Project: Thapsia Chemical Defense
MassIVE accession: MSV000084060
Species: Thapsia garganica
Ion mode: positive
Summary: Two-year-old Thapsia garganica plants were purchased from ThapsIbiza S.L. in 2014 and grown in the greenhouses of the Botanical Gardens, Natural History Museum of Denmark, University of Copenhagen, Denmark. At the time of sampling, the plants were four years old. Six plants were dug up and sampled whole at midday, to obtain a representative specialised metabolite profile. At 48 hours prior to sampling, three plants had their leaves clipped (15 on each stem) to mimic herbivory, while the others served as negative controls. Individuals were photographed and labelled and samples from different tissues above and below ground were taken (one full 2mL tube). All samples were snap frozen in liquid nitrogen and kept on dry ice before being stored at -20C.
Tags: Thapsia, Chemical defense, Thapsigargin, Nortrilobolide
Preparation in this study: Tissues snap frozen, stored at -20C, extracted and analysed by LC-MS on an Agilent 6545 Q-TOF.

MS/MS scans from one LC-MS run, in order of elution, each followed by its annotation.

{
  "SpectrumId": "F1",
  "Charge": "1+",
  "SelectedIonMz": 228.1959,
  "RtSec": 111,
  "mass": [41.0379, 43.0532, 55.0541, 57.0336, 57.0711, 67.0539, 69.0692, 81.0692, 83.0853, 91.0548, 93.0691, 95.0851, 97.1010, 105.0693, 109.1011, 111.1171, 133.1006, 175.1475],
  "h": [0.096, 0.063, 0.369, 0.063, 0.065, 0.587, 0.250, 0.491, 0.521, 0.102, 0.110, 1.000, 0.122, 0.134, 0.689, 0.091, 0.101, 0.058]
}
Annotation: Composition C13H26NO2+; not identified further.
Annotated peaks: 175.1475: C13H19+ (2 H2O + NH3 lost) | 133.1006: C10H13+ (C3H13NO2 lost) | 111.1171: C8H15+ | 109.1011: C8H13+ | 105.0693: C8H9+ | 97.1010: C7H13+ | 95.0851: C7H11+ | 93.0691: C7H9+ | 91.0548: C7H7+ | 83.0853: C6H11+ | 81.0692: C6H9+ | 69.0692: C5H9+ | 67.0539: C5H7+ | 57.0336: C3H5O+ | 55.0541: C4H7+ | 43.0532: C3H7+ | 41.0379: C3H5+

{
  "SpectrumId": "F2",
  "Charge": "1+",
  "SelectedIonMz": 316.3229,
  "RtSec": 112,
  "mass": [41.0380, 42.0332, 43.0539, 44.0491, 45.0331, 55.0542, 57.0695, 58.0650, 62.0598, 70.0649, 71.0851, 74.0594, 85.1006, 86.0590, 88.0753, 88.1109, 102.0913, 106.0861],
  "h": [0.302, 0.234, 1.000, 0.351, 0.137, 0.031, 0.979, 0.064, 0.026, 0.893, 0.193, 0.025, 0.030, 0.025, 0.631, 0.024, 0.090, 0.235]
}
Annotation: Likely formula C19H41NO2 ([M+H]+, ion C19H42NO2+).
Annotated peaks: 106.0861: C4H12NO2+ | 102.0913: C5H12NO+ | 88.0753: C4H10NO+ | 71.0851: C5H11+ | 70.0649: C4H8N+ | 58.0650: C3H8N+ | 57.0695: C4H9+ | 45.0331: C2H5O+ | 44.0491: C2H6N+ | 43.0539: C3H7+ | 42.0332: C2H4N+ | 41.0380: C3H5+
Ranked candidates for C19H41NO2 [M+H]+: 0.44 2-[2-hydroxyethyl(pentadecyl)amino]ethanol, CCCCCCCCCCCCCCCN(CCO)CCO | 0.04 2-[2-hydroxyethyl(13-methyltetradecyl)amino]ethanol, CC(C)CCCCCCCCCCCCN(CCO)CCO | 0.52 other

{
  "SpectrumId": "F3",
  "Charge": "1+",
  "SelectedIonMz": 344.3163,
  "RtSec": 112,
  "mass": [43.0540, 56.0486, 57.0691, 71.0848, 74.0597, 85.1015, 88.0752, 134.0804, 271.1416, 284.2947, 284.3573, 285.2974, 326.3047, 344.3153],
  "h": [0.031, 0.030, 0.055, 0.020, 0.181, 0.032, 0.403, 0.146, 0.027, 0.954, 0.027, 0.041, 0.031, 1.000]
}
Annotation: Likely formula C20H41NO3 ([M+H]+, ion C20H42NO3+).
Annotated peaks: 344.3153: C20H42NO3+ precursor | 284.2947: C18H38NO+ (C2H4O2 lost) | 134.0804: C5H12NO3+ | 88.0752: C4H10NO+ | 74.0597: C3H8NO+ | 57.0691: C4H9+

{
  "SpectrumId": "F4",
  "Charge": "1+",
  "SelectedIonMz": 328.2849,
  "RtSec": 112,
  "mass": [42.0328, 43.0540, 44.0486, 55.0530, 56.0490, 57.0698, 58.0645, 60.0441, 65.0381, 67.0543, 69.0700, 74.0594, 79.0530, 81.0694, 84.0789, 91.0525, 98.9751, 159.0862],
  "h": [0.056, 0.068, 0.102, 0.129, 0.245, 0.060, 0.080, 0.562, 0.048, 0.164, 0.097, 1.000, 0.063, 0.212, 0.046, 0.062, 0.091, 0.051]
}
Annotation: Likely formula C19H37NO3 ([M+H]+, ion C19H38NO3+).
Annotated peaks: 81.0694: C6H9+ | 79.0530: C6H7+ | 74.0594: C3H8NO+ | 69.0700: C5H9+ | 67.0543: C5H7+ | 65.0381: C5H5+ | 60.0441: C2H6NO+ | 58.0645: C3H8N+ | 57.0698: C4H9+ | 56.0490: C3H6N+ | 55.0530: C4H7+ | 44.0486: C2H6N+ | 43.0540: C3H7+ | 42.0328: C2H4N+

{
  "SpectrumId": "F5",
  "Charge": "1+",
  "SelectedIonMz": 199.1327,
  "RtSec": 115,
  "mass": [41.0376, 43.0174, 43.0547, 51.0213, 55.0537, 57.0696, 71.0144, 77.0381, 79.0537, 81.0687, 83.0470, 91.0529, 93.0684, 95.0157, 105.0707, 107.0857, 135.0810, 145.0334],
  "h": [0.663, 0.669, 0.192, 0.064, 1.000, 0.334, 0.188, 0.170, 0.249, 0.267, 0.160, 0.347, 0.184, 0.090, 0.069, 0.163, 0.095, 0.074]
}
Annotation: Likely formula C11H18O3 ([M+H]+, ion C11H19O3+).
Annotated peaks: 135.0810: C9H11O+ (C2H8O2 lost) | 107.0857: C8H11+ (C3H8O3 lost) | 105.0707: C8H9+ (C3H10O3 lost) | 93.0684: C7H9+ | 91.0529: C7H7+ | 81.0687: C6H9+ | 79.0537: C6H7+ | 77.0381: C6H5+ | 57.0696: C4H9+ | 55.0537: C4H7+ | 43.0547: C3H7+ | 43.0174: C2H3O+ | 41.0376: C3H5+

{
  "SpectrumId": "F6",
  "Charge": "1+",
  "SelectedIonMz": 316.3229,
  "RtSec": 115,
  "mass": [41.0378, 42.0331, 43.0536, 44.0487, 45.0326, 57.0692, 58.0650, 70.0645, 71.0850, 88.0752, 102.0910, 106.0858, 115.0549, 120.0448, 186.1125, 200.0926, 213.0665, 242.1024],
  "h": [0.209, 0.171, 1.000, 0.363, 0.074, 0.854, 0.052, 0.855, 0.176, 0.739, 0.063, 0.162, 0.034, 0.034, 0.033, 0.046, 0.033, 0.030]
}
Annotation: Likely formula C19H41NO2 ([M+H]+, ion C19H42NO2+). Likely class: Organonitrogen compounds.
Annotated peaks: 106.0858: C4H12NO2+ | 102.0910: C5H12NO+ | 88.0752: C4H10NO+ | 71.0850: C5H11+ | 70.0645: C4H8N+ | 58.0650: C3H8N+ | 57.0692: C4H9+ | 45.0326: C2H5O+ | 44.0487: C2H6N+ | 43.0536: C3H7+ | 42.0331: C2H4N+ | 41.0378: C3H5+
Ranked candidates for C19H41NO2 [M+H]+: 0.44 2-[2-hydroxyethyl(pentadecyl)amino]ethanol, CCCCCCCCCCCCCCCN(CCO)CCO | 0.04 2-[2-hydroxyethyl(13-methyltetradecyl)amino]ethanol, CC(C)CCCCCCCCCCCCN(CCO)CCO | 0.52 other

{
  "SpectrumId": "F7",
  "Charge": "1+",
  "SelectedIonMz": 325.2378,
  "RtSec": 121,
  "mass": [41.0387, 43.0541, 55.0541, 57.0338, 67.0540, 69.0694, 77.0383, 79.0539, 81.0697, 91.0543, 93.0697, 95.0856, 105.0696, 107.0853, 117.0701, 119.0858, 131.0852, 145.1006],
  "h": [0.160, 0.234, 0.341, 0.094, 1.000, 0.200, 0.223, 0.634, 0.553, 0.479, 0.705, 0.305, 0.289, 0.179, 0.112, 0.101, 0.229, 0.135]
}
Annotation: Composition C19H33O4+; not identified further.
Annotated peaks: 145.1006: C11H13+ | 131.0852: C10H11+ | 119.0858: C9H11+ | 117.0701: C9H9+ | 107.0853: C8H11+ | 105.0696: C8H9+ | 95.0856: C7H11+ | 93.0697: C7H9+ | 91.0543: C7H7+ | 81.0697: C6H9+ | 79.0539: C6H7+ | 77.0383: C6H5+ | 69.0694: C5H9+ | 67.0540: C5H7+ | 57.0338: C3H5O+ | 55.0541: C4H7+ | 43.0541: C3H7+ | 41.0387: C3H5+

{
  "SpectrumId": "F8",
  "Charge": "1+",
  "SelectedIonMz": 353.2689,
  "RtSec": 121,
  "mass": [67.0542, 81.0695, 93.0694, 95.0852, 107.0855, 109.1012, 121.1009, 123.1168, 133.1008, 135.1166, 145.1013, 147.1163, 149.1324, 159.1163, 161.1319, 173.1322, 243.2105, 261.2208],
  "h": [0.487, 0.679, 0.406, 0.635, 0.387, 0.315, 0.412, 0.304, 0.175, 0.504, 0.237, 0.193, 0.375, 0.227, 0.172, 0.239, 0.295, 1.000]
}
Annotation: Likely formula C21H36O4 ([M+H]+, ion C21H37O4+).
Annotated peaks: 261.2208: C18H29O+ (C3H8O3 lost) | 243.2105: C18H27+ | 173.1322: C13H17+ | 161.1319: C12H17+ | 159.1163: C12H15+ | 149.1324: C11H17+ | 147.1163: C11H15+ | 145.1013: C11H13+ | 135.1166: C10H15+ | 133.1008: C10H13+ | 123.1168: C9H15+ | 121.1009: C9H13+ | 109.1012: C8H13+ | 107.0855: C8H11+ | 95.0852: C7H11+ | 93.0694: C7H9+ | 81.0695: C6H9+ | 67.0542: C5H7+

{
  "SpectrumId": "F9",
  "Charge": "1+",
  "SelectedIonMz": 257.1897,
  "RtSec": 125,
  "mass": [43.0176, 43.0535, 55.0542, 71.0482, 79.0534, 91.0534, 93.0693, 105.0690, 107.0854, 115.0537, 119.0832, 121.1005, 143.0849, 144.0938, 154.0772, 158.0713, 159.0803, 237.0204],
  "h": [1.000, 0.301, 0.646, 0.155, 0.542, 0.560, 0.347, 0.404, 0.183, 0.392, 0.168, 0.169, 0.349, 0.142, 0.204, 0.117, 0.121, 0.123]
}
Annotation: Composition C18H25O+; not identified further.
Annotated peaks: 159.0803: C11H11O+ (C7H14 lost) | 158.0713: C11H10O+• | 154.0772: C12H10+• | 144.0938: C11H12+• | 143.0849: C11H11+ | 121.1005: C9H13+ | 115.0537: C9H7+ | 107.0854: C8H11+ | 105.0690: C8H9+ | 93.0693: C7H9+ | 91.0534: C7H7+ | 79.0534: C6H7+ | 71.0482: C4H7O+ | 55.0542: C4H7+ | 43.0535: C3H7+ | 43.0176: C2H3O+

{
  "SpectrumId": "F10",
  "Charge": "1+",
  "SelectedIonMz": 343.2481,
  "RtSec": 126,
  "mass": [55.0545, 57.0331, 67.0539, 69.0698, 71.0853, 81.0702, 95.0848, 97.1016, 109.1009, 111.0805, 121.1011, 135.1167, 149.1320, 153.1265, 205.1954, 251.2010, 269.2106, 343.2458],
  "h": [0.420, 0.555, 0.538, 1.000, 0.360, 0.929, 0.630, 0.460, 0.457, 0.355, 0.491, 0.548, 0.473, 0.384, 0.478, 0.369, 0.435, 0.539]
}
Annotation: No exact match. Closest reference: MG 16:1 ([M+H-H2O]+ 311.2581), shifted by +31.9898 (+O2). That gives C19H35O5+. Reads as two more oxygens. The scaffold is a hypothesis.
Annotated peaks: 343.2458: C19H35O5+ precursor | 269.2106: C16H29O3+ (C3H6O2 lost) | 251.2010: C16H27O2+ (C3H8O3 lost) | 153.1265: C10H17O+ | 149.1320: C11H17+ | 135.1167: C10H15+ | 121.1011: C9H13+ | 111.0805: C7H11O+ | 109.1009: C8H13+ | 97.1016: C7H13+ | 95.0848: C7H11+ | 81.0702: C6H9+ | 71.0853: C5H11+ | 69.0698: C5H9+ | 67.0539: C5H7+ | 57.0331: C3H5O+ | 55.0545: C4H7+

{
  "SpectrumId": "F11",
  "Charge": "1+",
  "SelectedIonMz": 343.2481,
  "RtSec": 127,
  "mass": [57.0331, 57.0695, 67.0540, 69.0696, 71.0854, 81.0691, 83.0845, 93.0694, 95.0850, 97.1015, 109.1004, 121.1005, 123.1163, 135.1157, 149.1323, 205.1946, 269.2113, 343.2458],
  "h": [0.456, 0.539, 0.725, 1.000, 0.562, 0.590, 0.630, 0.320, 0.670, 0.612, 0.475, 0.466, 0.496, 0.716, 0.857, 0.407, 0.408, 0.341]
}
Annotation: Likely formula C19H34O5 ([M+H]+, ion C19H35O5+).
Annotated peaks: 343.2458: C19H35O5+ precursor | 269.2113: C16H29O3+ (C3H6O2 lost) | 205.1946: C15H25+ | 149.1323: C11H17+ | 135.1157: C10H15+ | 123.1163: C9H15+ | 121.1005: C9H13+ | 109.1004: C8H13+ | 97.1015: C7H13+ | 95.0850: C7H11+ | 93.0694: C7H9+ | 83.0845: C6H11+ | 81.0691: C6H9+ | 71.0854: C5H11+ | 69.0696: C5H9+ | 67.0540: C5H7+ | 57.0695: C4H9+ | 57.0331: C3H5O+

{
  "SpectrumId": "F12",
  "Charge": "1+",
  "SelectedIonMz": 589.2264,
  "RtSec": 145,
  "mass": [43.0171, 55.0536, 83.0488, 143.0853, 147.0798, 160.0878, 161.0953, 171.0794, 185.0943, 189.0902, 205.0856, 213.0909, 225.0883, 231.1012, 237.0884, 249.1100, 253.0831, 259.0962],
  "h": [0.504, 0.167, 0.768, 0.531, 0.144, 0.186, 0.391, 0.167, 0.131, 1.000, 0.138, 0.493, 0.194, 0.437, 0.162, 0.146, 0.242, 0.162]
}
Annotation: Likely formula C28H38O12 ([M+Na]+, ion C28H38NaO12+). Another ion of the same compound would help confirm this.
Annotated peaks: 259.0962: C15H15O4+ | 253.0831: C14H14NaO3+ | 237.0884: C14H14NaO2+ | 231.1012: C14H15O3+ | 225.0883: C13H14NaO2+ | 213.0909: C14H13O2+ | 205.0856: C12H13O3+ | 189.0902: C12H13O2+ | 171.0794: C12H11O+ | 161.0953: C11H13O+ | 160.0878: C11H12O+• | 147.0798: C10H11O+ | 143.0853: C11H11+ | 83.0488: C5H7O+ | 55.0536: C4H7+ | 43.0171: C2H3O+

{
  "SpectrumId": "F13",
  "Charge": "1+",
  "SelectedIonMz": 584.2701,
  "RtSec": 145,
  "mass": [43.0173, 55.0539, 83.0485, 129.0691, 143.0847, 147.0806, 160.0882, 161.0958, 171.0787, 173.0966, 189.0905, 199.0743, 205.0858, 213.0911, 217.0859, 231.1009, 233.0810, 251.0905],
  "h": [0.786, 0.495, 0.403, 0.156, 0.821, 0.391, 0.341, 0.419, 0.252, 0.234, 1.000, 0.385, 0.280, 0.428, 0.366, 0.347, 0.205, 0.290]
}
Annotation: Likely formula C28H38O12 ([M+NH4]+, ion C28H42NO12+).
Annotated peaks: 251.0905: C13H15O5+ | 233.0810: C13H13O4+ | 231.1009: C14H15O3+ | 217.0859: C13H13O3+ | 213.0911: C14H13O2+ | 205.0858: C12H13O3+ | 199.0743: C13H11O2+ | 189.0905: C12H13O2+ | 173.0966: C12H13O+ | 171.0787: C12H11O+ | 161.0958: C11H13O+ | 160.0882: C11H12O+• | 147.0806: C10H11O+ | 143.0847: C11H11+ | 129.0691: C10H9+ | 83.0485: C5H7O+ | 55.0539: C4H7+ | 43.0173: C2H3O+
Ranked candidates for C28H38O12 [M+NH4]+: 0.09 CC=C(C)C(=O)OC1C(C)=C2C(C1OC(C)=O)C(C)(OC(C)=O)CC(OC(=O)CCC)C1(O)C2OC(=O)C1(C)O | 0.03 C=C1C(=O)OC2C=C(C)CCC=C(C(=O)OC)C(OC(=O)CC(C)(C)O)C(OC(=O)C(C)(O)C(C)OC(C)=O)C12 | 0.88 other

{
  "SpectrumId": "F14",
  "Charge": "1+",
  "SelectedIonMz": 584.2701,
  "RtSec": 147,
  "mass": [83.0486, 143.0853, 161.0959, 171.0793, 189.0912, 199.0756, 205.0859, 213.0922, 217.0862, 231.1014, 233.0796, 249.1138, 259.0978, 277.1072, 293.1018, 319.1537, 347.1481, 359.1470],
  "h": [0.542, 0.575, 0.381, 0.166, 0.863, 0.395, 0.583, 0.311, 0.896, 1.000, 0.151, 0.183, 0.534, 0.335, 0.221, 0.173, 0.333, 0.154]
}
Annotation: Composition C28H42NO12+; not identified further.
Annotated peaks: 359.1470: C20H23O6+ | 347.1481: C19H23O6+ | 319.1537: C18H23O5+ | 293.1018: C15H17O6+ | 277.1072: C15H17O5+ | 259.0978: C18H13NO+• | 249.1138: C17H15NO+• | 233.0796: C13H13O4+ | 231.1014: C14H15O3+ | 217.0862: C13H13O3+ | 205.0859: C12H13O3+ | 199.0756: C13H11O2+ | 189.0912: C12H13O2+ | 171.0793: C12H11O+ | 161.0959: C11H13O+ | 143.0853: C11H11+ | 83.0486: C5H7O+

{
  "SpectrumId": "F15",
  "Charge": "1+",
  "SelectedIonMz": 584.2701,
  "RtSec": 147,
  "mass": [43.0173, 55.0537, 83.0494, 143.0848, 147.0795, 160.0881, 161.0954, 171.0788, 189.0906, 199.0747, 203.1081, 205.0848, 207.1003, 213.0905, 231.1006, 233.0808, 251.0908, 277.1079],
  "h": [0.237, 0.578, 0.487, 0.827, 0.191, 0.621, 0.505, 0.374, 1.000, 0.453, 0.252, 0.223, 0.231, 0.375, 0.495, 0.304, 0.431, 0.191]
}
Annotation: Likely formula C28H38O12 ([M+NH4]+, ion C28H42NO12+).
Annotated peaks: 277.1079: C15H17O5+ | 251.0908: C13H15O5+ | 233.0808: C13H13O4+ | 231.1006: C14H15O3+ | 213.0905: C14H13O2+ | 207.1003: C12H15O3+ | 205.0848: C12H13O3+ | 199.0747: C13H11O2+ | 189.0906: C12H13O2+ | 171.0788: C12H11O+ | 161.0954: C11H13O+ | 160.0881: C11H12O+• | 147.0795: C10H11O+ | 143.0848: C11H11+ | 83.0494: C5H7O+ | 55.0537: C4H7+ | 43.0173: C2H3O+
Ranked candidates for C28H38O12 [M+NH4]+: 0.09 CC=C(C)C(=O)OC1C(C)=C2C(C1OC(C)=O)C(C)(OC(C)=O)CC(OC(=O)CCC)C1(O)C2OC(=O)C1(C)O | 0.03 C=C1C(=O)OC2C=C(C)CCC=C(C(=O)OC)C(OC(=O)CC(C)(C)O)C(OC(=O)C(C)(O)C(C)OC(C)=O)C12 | 0.88 other

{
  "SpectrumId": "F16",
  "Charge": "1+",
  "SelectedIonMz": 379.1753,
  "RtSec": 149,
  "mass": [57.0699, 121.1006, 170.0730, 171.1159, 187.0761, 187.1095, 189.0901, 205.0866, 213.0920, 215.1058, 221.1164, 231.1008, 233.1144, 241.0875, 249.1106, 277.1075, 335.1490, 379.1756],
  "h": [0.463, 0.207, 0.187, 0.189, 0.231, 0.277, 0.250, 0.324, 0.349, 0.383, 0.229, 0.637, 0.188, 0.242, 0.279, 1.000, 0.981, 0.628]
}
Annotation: Likely formula C20H26O7 ([M+H]+, ion C20H27O7+).
Annotated peaks: 379.1756: C20H27O7+ precursor | 335.1490: C18H23O6+ (C2H4O lost) | 277.1075: C15H17O5+ | 249.1106: C14H17O4+ | 231.1008: C14H15O3+ | 221.1164: C13H17O3+ | 215.1058: C14H15O2+ | 213.0920: C14H13O2+ | 205.0866: C12H13O3+ | 189.0901: C12H13O2+ | 187.0761: C12H11O2+ | 171.1159: C13H15+ | 170.0730: C12H10O+• | 121.1006: C9H13+ | 57.0699: C4H9+

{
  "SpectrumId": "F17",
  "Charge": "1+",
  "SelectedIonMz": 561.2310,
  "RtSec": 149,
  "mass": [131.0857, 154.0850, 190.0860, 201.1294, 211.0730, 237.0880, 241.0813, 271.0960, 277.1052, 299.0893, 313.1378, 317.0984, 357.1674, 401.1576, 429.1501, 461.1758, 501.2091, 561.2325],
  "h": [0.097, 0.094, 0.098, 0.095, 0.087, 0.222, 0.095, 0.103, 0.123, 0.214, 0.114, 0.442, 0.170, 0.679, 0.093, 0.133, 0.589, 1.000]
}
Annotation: Likely formula C27H38O11 ([M+Na]+, ion C27H38NaO11+).
Annotated peaks: 561.2325: C27H38NaO11+ precursor | 501.2091: C25H34NaO9+ (C2H4O2 lost) | 461.1758: C22H30NaO9+ | 429.1501: C21H26NaO8+ | 317.0984: C15H18NaO6+ | 313.1378: C17H22NaO4+ | 271.0960: C16H15O4+ | 241.0813: C13H14NaO3+ | 237.0880: C14H14NaO2+ | 211.0730: C12H12NaO2+ | 131.0857: C10H11+
Ranked candidates for C27H38O11 [M+Na]+: 0.18 CC=C(C)C(=O)OC1C(C)=C2C(C1OC(=O)CC(C)C)C(C)(OC(C)=O)CC(O)C1(O)C2OC(=O)C1(C)O | 0.82 other

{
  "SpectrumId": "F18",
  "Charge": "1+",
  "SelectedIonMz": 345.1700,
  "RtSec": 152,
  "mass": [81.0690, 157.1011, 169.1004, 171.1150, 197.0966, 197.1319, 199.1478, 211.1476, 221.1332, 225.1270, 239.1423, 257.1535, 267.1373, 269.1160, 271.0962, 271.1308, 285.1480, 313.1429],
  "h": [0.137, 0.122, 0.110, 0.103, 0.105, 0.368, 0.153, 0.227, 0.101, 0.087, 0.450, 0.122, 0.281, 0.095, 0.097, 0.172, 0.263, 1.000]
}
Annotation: Best ion formula, uncertain: C20H25O5+.
Annotated peaks: 313.1429: C19H21O4+ (CH4O lost) | 285.1480: C18H21O3+ (C2H4O2 lost) | 271.1308: C17H19O3+ (C3H6O2 lost) | 271.0962: C16H15O4+ (C4H10O lost) | 269.1160: C17H17O3+ (C3H8O2 lost) | 267.1373: C18H19O2+ (C2H6O3 lost) | 257.1535: C17H21O2+ (C3H4O3 lost) | 239.1423: C17H19O+ | 225.1270: C16H17O+ | 221.1332: C17H17+ | 211.1476: C16H19+ | 199.1478: C15H19+ | 197.1319: C15H17+ | 197.0966: C14H13O+ | 169.1004: C13H13+ | 157.1011: C12H13+ | 81.0690: C6H9+

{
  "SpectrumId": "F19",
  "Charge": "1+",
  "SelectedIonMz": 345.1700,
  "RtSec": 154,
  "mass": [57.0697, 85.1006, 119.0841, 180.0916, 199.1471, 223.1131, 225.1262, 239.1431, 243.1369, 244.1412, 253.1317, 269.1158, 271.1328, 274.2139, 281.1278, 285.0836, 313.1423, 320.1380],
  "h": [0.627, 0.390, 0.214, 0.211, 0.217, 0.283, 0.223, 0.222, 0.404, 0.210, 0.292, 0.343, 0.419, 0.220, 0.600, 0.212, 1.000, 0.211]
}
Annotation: Composition C20H25O5+; not identified further.
Annotated peaks: 313.1423: C19H21O4+ (CH4O lost) | 271.1328: C17H19O3+ (C3H6O2 lost) | 269.1158: C17H17O3+ (C3H8O2 lost) | 243.1369: C16H19O2+ | 239.1431: C17H19O+ | 225.1262: C16H17O+ | 199.1471: C15H19+ | 180.0916: C14H12+• | 119.0841: C9H11+ | 85.1006: C6H13+ | 57.0697: C4H9+

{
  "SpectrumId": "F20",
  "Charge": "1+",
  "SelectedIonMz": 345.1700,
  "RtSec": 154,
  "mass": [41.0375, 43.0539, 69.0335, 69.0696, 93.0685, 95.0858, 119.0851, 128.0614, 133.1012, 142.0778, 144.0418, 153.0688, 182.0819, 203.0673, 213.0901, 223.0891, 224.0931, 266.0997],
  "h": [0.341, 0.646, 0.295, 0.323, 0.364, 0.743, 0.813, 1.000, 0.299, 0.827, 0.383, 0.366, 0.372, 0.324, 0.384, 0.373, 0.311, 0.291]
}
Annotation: Composition C20H25O5+; not identified further.
Annotated peaks: 213.0901: C14H13O2+ | 153.0688: C12H9+ | 142.0778: C11H10+• | 133.1012: C10H13+ | 128.0614: C10H8+• | 119.0851: C9H11+ | 95.0858: C7H11+ | 93.0685: C7H9+ | 69.0696: C5H9+ | 69.0335: C4H5O+ | 43.0539: C3H7+ | 41.0375: C3H5+
Ranked candidates for C20H24O5 [M+H]+: 0.07 CC(C)C1CC2OC23C2(C)CCC4=C(COC4=O)C2CC2OC23C1=O | 0.06 CC(C)C12CC34CC(O3)C3C5=C(CCC3(C)C43OC3C1O2)C(=O)OC5 | 0.04 CC(C)C12OC1C1OC13C(=CCC1C4=C(CCC13C)C(=O)OC4)C2O | 0.03 CC(C)C12OC1C=C1C3(C)CCC4=C(COC4=O)C3CC3OC13C2O | 0.03 Kitungolide B, C=C1C2COC(=O)C(=CC=CC(C)(C)O)C2CC2C(C)=CC(=O)OC12 | 0.77 other

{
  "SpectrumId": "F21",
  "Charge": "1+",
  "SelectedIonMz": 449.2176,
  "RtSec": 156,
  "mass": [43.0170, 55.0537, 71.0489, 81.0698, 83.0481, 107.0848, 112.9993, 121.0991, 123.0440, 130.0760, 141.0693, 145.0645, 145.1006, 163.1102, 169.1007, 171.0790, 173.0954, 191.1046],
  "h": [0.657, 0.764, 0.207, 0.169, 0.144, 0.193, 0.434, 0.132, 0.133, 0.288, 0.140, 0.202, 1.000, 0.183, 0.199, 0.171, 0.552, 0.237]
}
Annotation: Likely formula C24H32O8 ([M+H]+, ion C24H33O8+).
Annotated peaks: 173.0954: C12H13O+ | 171.0790: C12H11O+ | 169.1007: C13H13+ | 163.1102: C11H15O+ | 145.1006: C11H13+ | 145.0645: C10H9O+ | 141.0693: C11H9+ | 123.0440: C7H7O2+ | 107.0848: C8H11+ | 83.0481: C5H7O+ | 81.0698: C6H9+ | 71.0489: C4H7O+ | 55.0537: C4H7+ | 43.0170: C2H3O+

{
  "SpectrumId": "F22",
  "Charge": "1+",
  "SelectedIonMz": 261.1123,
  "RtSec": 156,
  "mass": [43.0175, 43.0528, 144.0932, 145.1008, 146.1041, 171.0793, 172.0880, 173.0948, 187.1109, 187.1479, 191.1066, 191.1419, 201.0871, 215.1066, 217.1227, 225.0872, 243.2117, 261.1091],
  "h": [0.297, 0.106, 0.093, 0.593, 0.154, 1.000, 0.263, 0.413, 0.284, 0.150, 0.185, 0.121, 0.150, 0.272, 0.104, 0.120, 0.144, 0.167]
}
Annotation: Composition C15H17O4+; not identified further. May be an in-source fragment.
Annotated peaks: 261.1091: C15H17O4+ precursor | 217.1227: C14H17O2+ (CO2 lost) | 215.1066: C14H15O2+ (CH2O2 lost) | 191.1066: C12H15O2+ (C3H2O2 lost) | 187.1109: C13H15O+ (C2H2O3 lost) | 173.0948: C12H13O+ (C3H4O3 lost) | 172.0880: C12H12O+• | 171.0793: C12H11O+ (C3H6O3 lost) | 145.1008: C11H13+ | 43.0175: C2H3O+

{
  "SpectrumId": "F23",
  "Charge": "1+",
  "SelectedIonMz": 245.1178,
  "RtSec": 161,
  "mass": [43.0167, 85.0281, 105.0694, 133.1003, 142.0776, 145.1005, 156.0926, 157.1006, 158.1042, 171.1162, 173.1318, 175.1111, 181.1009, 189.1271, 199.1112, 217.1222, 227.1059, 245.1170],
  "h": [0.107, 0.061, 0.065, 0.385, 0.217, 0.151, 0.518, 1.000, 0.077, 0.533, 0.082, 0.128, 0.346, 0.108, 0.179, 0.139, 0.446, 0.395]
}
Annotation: Composition C15H17O3+; not identified further.
Annotated peaks: 245.1170: C15H17O3+ precursor | 227.1059: C15H15O2+ (H2O lost) | 217.1222: C14H17O2+ (CO lost) | 199.1112: C14H15O+ (CH2O2 lost) | 189.1271: C13H17O+ (C2O2 lost) | 181.1009: C14H13+ (CH2O2 + H2O lost) | 175.1111: C12H15O+ (C3H2O2 lost) | 173.1318: C13H17+ (C2O3 lost) | 171.1162: C13H15+ (C2H2O3 lost) | 157.1006: C12H13+ (C3H4O3 lost) | 156.0926: C12H12+• | 145.1005: C11H13+ | 142.0776: C11H10+• | 133.1003: C10H13+ | 105.0694: C8H9+ | 85.0281: C4H5O2+ | 43.0167: C2H3O+

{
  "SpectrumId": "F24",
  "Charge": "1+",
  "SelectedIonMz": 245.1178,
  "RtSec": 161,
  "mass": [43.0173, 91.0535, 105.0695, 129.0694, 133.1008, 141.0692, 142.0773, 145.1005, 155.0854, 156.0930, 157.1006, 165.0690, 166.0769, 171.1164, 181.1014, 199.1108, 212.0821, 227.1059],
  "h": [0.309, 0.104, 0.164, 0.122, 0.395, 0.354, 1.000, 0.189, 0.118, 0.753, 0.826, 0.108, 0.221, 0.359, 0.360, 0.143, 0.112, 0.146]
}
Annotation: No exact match. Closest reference: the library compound, CC1=C2CC3OC3(C)CCC3OC3(C)CC2(O)OC1=O ([M+H-H2O]+ 263.1278), shifted by -18.0106 (-H2O). That gives C15H17O3+. The link is tentative.
Annotated peaks: 227.1059: C15H15O2+ (H2O lost) | 199.1108: C14H15O+ (CH2O2 lost) | 181.1014: C14H13+ (CH2O2 + H2O lost) | 171.1164: C13H15+ (C2H2O3 lost) | 166.0769: C13H10+• | 165.0690: C13H9+ (C2H8O3 lost) | 157.1006: C12H13+ (C3H4O3 lost) | 156.0930: C12H12+• | 155.0854: C12H11+ (C3H6O3 lost) | 145.1005: C11H13+ | 142.0773: C11H10+• | 141.0692: C11H9+ | 133.1008: C10H13+ | 129.0694: C10H9+ | 105.0695: C8H9+ | 91.0535: C7H7+

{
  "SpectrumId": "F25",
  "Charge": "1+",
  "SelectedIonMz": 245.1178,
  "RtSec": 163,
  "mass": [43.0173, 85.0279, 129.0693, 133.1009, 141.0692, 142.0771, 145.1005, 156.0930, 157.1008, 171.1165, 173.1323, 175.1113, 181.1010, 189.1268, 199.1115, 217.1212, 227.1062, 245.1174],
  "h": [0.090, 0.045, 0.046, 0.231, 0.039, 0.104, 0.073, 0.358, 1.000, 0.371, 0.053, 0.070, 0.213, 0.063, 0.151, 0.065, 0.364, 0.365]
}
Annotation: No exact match. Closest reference: 3-hydroxy-3,5a,9-trimethyl-3a,4,5,9b-tetrahydrobenzo[g][1]benzofuran-2,8-dione, CC1=C2C3OC(=O)C(C)(O)C3CCC2(C)C=CC1=O ([M+H]+ 263.1278), shifted by -18.0106 (-H2O). Ion formula C15H17O3+. Treat the relationship as a lead only.
Annotated peaks: 245.1174: C15H17O3+ precursor | 227.1062: C15H15O2+ (H2O lost) | 217.1212: C14H17O2+ (CO lost) | 199.1115: C14H15O+ (CH2O2 lost) | 189.1268: C13H17O+ (C2O2 lost) | 181.1010: C14H13+ (CH2O2 + H2O lost) | 175.1113: C12H15O+ (C3H2O2 lost) | 171.1165: C13H15+ (C2H2O3 lost) | 157.1008: C12H13+ (C3H4O3 lost) | 156.0930: C12H12+• | 145.1005: C11H13+ | 142.0771: C11H10+• | 141.0692: C11H9+ | 129.0693: C10H9+

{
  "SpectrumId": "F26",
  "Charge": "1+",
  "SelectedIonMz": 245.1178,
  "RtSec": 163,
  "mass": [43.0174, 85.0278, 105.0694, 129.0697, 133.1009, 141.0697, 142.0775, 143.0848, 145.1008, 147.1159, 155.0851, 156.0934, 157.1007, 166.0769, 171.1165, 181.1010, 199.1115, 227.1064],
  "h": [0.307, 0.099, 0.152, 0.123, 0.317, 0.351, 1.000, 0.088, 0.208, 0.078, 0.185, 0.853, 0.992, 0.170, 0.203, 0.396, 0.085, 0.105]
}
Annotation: Level 3: related to the [M+H]+ ion of Pterosin A, Cc1cc2c(c(C)c1CCO)C(=O)C(C)(CO)C2, with -H4 (-4.0313 Da). Formula C15H16O3, [M+H]+. Treat the relationship as a lead only.
Annotated peaks: 199.1115: C14H15O+ (CH2O2 lost) | 181.1010: C14H13+ (CH2O2 + H2O lost) | 171.1165: C13H15+ (C2H2O3 lost) | 166.0769: C13H10+• | 157.1007: C12H13+ (C3H4O3 lost) | 156.0934: C12H12+• | 155.0851: C12H11+ (C3H6O3 lost) | 145.1008: C11H13+ | 143.0848: C11H11+ | 142.0775: C11H10+• | 141.0697: C11H9+ | 133.1009: C10H13+ | 129.0697: C10H9+ | 105.0694: C8H9+

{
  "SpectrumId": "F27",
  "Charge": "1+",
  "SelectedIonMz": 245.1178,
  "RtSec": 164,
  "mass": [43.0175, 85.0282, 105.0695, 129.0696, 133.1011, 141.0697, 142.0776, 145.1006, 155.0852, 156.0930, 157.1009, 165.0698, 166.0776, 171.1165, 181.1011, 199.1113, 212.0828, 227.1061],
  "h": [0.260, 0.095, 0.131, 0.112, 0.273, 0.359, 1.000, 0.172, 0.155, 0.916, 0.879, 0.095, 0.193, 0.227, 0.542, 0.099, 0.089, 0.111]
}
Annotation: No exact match. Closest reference: Pterosin A, Cc1cc2c(c(C)c1CCO)C(=O)C(C)(CO)C2 ([M+H]+ 249.1485), shifted by -4.0313 (-H4). So [M+H]+ of C15H16O3. The scaffold is a hypothesis.
Annotated peaks: 199.1113: C14H15O+ (CH2O2 lost) | 181.1011: C14H13+ (CH2O2 + H2O lost) | 171.1165: C13H15+ (C2H2O3 lost) | 166.0776: C13H10+• | 165.0698: C13H9+ (C2H8O3 lost) | 157.1009: C12H13+ (C3H4O3 lost) | 156.0930: C12H12+• | 155.0852: C12H11+ (C3H6O3 lost) | 145.1006: C11H13+ | 142.0776: C11H10+• | 141.0697: C11H9+ | 133.1011: C10H13+ | 129.0696: C10H9+ | 105.0695: C8H9+

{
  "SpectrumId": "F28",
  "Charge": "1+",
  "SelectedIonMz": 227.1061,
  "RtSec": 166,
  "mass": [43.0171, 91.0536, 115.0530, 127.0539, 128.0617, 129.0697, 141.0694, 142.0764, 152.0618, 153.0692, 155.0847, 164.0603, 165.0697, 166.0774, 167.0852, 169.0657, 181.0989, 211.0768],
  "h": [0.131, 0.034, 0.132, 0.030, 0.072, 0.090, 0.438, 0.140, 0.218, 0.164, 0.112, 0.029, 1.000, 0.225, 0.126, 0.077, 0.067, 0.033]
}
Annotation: Composition C15H15O2+; not identified further.
Annotated peaks: 167.0852: C13H11+ (C2H4O2 lost) | 166.0774: C13H10+• | 165.0697: C13H9+ (C2H6O2 lost) | 155.0847: C12H11+ (C3H4O2 lost) | 153.0692: C12H9+ (C3H6O2 lost) | 152.0618: C12H8+• | 142.0764: C11H10+• | 141.0694: C11H9+ (C4H6O2 lost) | 129.0697: C10H9+ (C5H6O2 lost) | 115.0530: C9H7+ | 43.0171: C2H3O+

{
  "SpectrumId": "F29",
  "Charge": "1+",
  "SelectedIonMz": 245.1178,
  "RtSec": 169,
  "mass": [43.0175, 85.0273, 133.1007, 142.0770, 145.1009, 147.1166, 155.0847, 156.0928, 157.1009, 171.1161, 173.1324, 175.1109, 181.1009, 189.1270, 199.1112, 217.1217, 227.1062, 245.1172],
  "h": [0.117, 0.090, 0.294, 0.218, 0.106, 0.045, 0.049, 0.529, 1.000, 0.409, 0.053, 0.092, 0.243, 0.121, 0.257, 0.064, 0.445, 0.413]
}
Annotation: Composition C15H17O3+; not identified further.
Annotated peaks: 245.1172: C15H17O3+ precursor | 227.1062: C15H15O2+ (H2O lost) | 217.1217: C14H17O2+ (CO lost) | 199.1112: C14H15O+ (CH2O2 lost) | 189.1270: C13H17O+ (C2O2 lost) | 181.1009: C14H13+ (CH2O2 + H2O lost) | 175.1109: C12H15O+ (C3H2O2 lost) | 173.1324: C13H17+ (C2O3 lost) | 171.1161: C13H15+ (C2H2O3 lost) | 157.1009: C12H13+ (C3H4O3 lost) | 156.0928: C12H12+• | 155.0847: C12H11+ (C3H6O3 lost) | 147.1166: C11H15+ (C4H2O3 lost) | 145.1009: C11H13+ | 142.0770: C11H10+• | 133.1007: C10H13+ | 85.0273: C4H5O2+ | 43.0175: C2H3O+
